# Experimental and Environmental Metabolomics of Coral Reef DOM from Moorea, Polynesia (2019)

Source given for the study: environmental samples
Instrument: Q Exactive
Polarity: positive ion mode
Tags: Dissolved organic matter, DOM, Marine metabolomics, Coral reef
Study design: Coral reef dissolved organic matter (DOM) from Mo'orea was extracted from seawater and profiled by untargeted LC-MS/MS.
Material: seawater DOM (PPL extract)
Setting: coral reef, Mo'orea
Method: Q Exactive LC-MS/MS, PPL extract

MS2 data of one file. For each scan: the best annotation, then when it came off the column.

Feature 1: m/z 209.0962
103.0543,0.17 [C8H7+ (piece *C=Cc1ccccc1)]|105.0336,0.20 [C7H5O+ benzoyl]|131.0493,1.00 [C9H7O+]|181.1012,0.04 [C14H13+]|191.0857,0.07 [C15H11+]|209.0963,0.72 [C15H13O+ precursor]
Feature 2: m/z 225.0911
91.0543,0.03 [C7H7+]|95.0493,0.04 [C6H7O+]|105.0336,0.43 [C7H5O+]|109.1012,0.03|119.0493,0.08 [C8H7O+]|131.0493,0.08 [C9H7O+]|147.0442,0.65 [C9H7O2+]|151.0756,0.06|
179.0857,0.05 [C14H11+]|197.0962,0.05 [C14H13O+]|207.0809,0.06 [C15H11O+]|207.1376,0.03|225.0913,1.00 [C15H13O2+ precursor]
Feature 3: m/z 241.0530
89.0235,0.08 [C3H5O3+]|91.0543,0.07 [C7H7+]|104.0621,0.05|105.0700,1.00 [C8H9+]|117.0547,0.05 [C5H9O3+]|118.0581,0.05|123.0264,0.32 [C7H7S+]|135.0264,0.50 [C8H7S+]|
136.9905,0.09 [C3H5O4S+]|151.0214,0.29 [C8H7OS+]|152.0291,0.04|153.0370,0.07 [C8H9OS+]|196.0970,0.06|241.0530,0.25 [C11H13O4S+ precursor]
Feature 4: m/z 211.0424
104.0621,0.16 [C8H8+•]|107.0492,0.06 [C7H7O+]|123.0263,1.00 [C7H7S+]|151.0213,0.71 [C8H7OS+]|152.0291,0.06|211.0424,0.05 [C10H11O3S+ precursor]
Feature 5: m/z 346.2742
112.0757,0.04 [C6H10NO+]|114.0915,0.45 [C6H12NO+]|114.1278,0.29 [C7H16N+]|121.0648,0.06 [C8H9O+]|126.0914,0.02 [C7H12NO+]|163.1121,0.02 [C11H15O+]|177.1275,0.11 [C12H17O+]|233.1903,0.54 [C16H25O+]|
234.1492,0.09 [C14H20NO2+]|271.2061,0.02 [C19H27O+]|311.1642,0.02|328.2996,0.06|329.1744,0.02|346.2733,1.00 [C22H36NO2+ precursor]
Feature 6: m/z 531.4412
85.1014,0.81 [C6H13+]|97.1011,0.06 [C7H13+]|99.1166,0.05 [C7H15+]|105.0006,0.17|113.1326,0.06 [C8H17+]|149.0235,1.00 [C8H5O3+]|252.8592,0.04
Feature 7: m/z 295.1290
84.0446,0.19 [C4H6NO+]|120.0809,1.00 [C8H10N+]|124.0758,0.06|130.0499,0.06 [C5H8NO3+]|150.0777,0.28|166.0865,0.54 [C9H12NO2+]|186.0913,0.09 [C12H12NO+]|232.0970,0.11 [C13H14NO3+]|
249.1231,0.05|250.1440,0.08|277.1190,0.17|277.1543,0.12|278.1028,0.12 [C14H16NO5+]|295.1298,0.38 [C14H19N2O5+ precursor]
Feature 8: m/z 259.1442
124.0758,0.07 [C7H10NO+]|138.0910,0.05 [C8H12NO+]|145.1013,0.06 [C11H13+]|163.1118,0.05 [C11H15O+]|171.1177,0.05 [C13H15+]|186.1277,0.07 [C13H16N+]|213.1283,0.05|214.1228,0.61 [C14H16NO+]|
224.1366,0.07|241.1219,0.07|242.1179,0.34 [C15H16NO2+]|243.1130,0.11 [C14H15N2O2+]|244.1208,0.47 [C14H16N2O2+•]|259.1451,1.00 [C15H19N2O2+ precursor]
Feature 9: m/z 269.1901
93.0700,0.01 [C7H9+]|95.0856,0.17 [C7H11+]|119.0858,0.01 [C9H11+]|121.0649,0.02 [C8H9O+]|133.1013,0.02 [C10H13+]|147.0808,0.02 [C10H11O+]|149.0960,0.01 [C10H13O+]|173.0969,0.01 [C12H13O+]|
175.1119,0.09 [C12H15O+]|187.1119,0.01 [C13H15O+]|213.1278,0.02 [C15H17O+]|226.1359,0.01|227.1432,0.02 [C16H19O+]|269.1898,1.00 [C19H25O+ precursor]
Feature 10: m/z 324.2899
81.0701,0.64 [C6H9+]|83.0857,0.22 [C6H11+]|93.0700,0.19 [C7H9+]|95.0856,0.58 [C7H11+]|109.1013,0.32 [C8H13+]|121.1013,0.23 [C9H13+]|123.1169,0.25 [C9H15+]|133.1014,0.15 [C10H13+]|
135.1170,0.20 [C10H15+]|156.1022,0.15 [C8H14NO2+]|238.1803,0.14 [C14H24NO2+]|283.2093,0.27|289.2527,0.20 [C20H33O+]|307.2634,1.00 [C20H35O2+]
Feature 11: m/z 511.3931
81.0701,0.12 [C6H9+]|83.0858,0.07 [C6H11+]|91.0543,0.07 [C7H7+]|95.0856,0.12 [C7H11+]|97.1012,0.05 [C7H13+]|109.1013,0.10 [C8H13+]|121.1013,0.06 [C9H13+]|123.1169,0.06 [C9H15+]|
133.1012,0.05 [C10H13+]|245.2266,0.22 [C18H29+]|263.2372,0.35 [C18H31O+]|280.2638,1.00 [C18H34NO+]|399.2722,0.15|416.2997,0.08 [C26H42NOS+]
Feature 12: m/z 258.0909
109.0761,0.16 [C6H9N2+]|112.0507,0.06 [C4H6N3O+]|124.0870,0.15 [C6H10N3+]|129.0482,0.06 [C5H9N2S+]|140.0404,0.06 [C6H8N2S+•]|142.0551,0.07|155.0638,0.43 [C7H11N2S+]|168.0770,0.06 [C7H10N3O2+]|
170.0747,0.08 [C7H12N3S+]|172.0903,0.10 [C7H14N3S+]|199.0538,0.16 [C8H11N2O2S+]|214.1014,0.06 [C9H16N3OS+]|216.0804,0.35 [C8H14N3O2S+]|258.0912,1.00 [C10H16N3O3S+ precursor]
Feature 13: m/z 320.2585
88.0758,0.48 [C4H10NO+]|163.1118,0.05 [C11H15O+]|233.1903,1.00 [C16H25O+]|302.2841,0.04|303.1580,0.05|320.2589,0.57 [C20H34NO2+ precursor]
Feature 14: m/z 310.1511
101.0599,0.05 [C5H9O2+]|164.0933,1.00 [C7H10N5+]|292.1190,0.06|293.1132,0.04|310.1539,0.17 [C13H20N5O4+ precursor]
Feature 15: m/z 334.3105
85.1013,0.14 [C6H13+]|86.0965,0.03 [C5H12N+]|127.1482,0.01 [C9H19+]|135.0806,0.03 [C9H11O+]|177.1274,0.01 [C12H17O+]|208.1697,0.03 [C13H22NO+]|260.9411,0.01|261.2215,0.03 [C18H29O+]|
271.1689,0.01|299.1649,0.01|316.3003,0.01 [C22H38N+]|317.1753,0.01|334.3111,1.00 [C22H40NO+ precursor]
Feature 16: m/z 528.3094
79.0546,0.13 [C6H7+]|81.0702,0.19 [C6H9+]|91.0542,0.16 [C7H7+]|93.0700,0.20 [C7H9+]|95.0856,0.15 [C7H11+]|105.0700,0.13 [C8H9+]|107.0856,0.15 [C8H11+]|109.1013,0.10 [C8H13+]|
119.0857,0.17 [C9H11+]|121.1015,0.11 [C9H13+]|131.0858,0.10 [C10H11+]|133.1012,0.12 [C10H13+]|167.0859,0.21 [C13H11+]|387.2900,1.00 [C25H39O3+]

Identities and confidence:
1 (209.0962): [M+H]+ of Chalcone (C15H12O); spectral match. O=C(C=Cc1ccccc1)c1ccccc1. tR 10.11 min.
2 (225.0911): C15H12O2, [M+H]+: 4-Hydroxychalcone or an isomer (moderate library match). O=C(C=Cc1ccc(O)cc1)c1ccccc1. tR 8.83 min.
3 (241.0530): Best ion formula, uncertain: C11H13O4S+. tR 2.92 min.
4 (211.0424): Composition C10H11O3S+; not identified further. (p = 0.99). tR 3.05 min.
5 (346.2742): Composition C22H36NO2+; not identified further. tR 9.46 min.
6 (531.4412): Composition C34H59O4+; not identified further. tR 11.55 min.
7 (295.1290): Level 3: C14H18N2O5 | [M+H]+ | Glutamylphenylalanine or isomer | NC(CCC(=O)NC(Cc1ccccc1)C(=O)O)C(=O)O. tR 3.11 min.
8 (259.1442): Ion C15H19N2O2+, likely [M+H]+ of C15H18N2O2; structure open. tR 6.08 min.
9 (269.1901): Composition C19H25O+; not identified further. tR 10.90 min.
10 (324.2899): Composition C20H38NO2+; not identified further. tR 10.73 min.
11 (511.3931): The ion is best explained as C29H55N2O3S+. tR 10.84 min.
12 (258.0909): Ion C10H16N3O3S+, likely [M+H]+ of C10H15N3O3S; structure open. tR 0.89 min.
13 (320.2585): Ion C20H34NO2+, likely [M+H]+ of C20H33NO2; structure open. tR 8.37 min.
Chance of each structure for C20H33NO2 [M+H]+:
- Cc1cc(C(C)(C)CC(C)(C)C)cc(CN2CCOCC2)c1O (0.13)
- not listed (0.87)
14 (310.1511): Composition C13H20N5O4+; not identified further. (p = 0.99). tR 3.15 min.
15 (334.3105): Composition C22H40NO+; not identified further. tR 9.53 min.
16 (528.3094): [M+H]+ of LPE 22:5, C27H46NO7P (rule-based lipid annotation). tR 10.28 min.
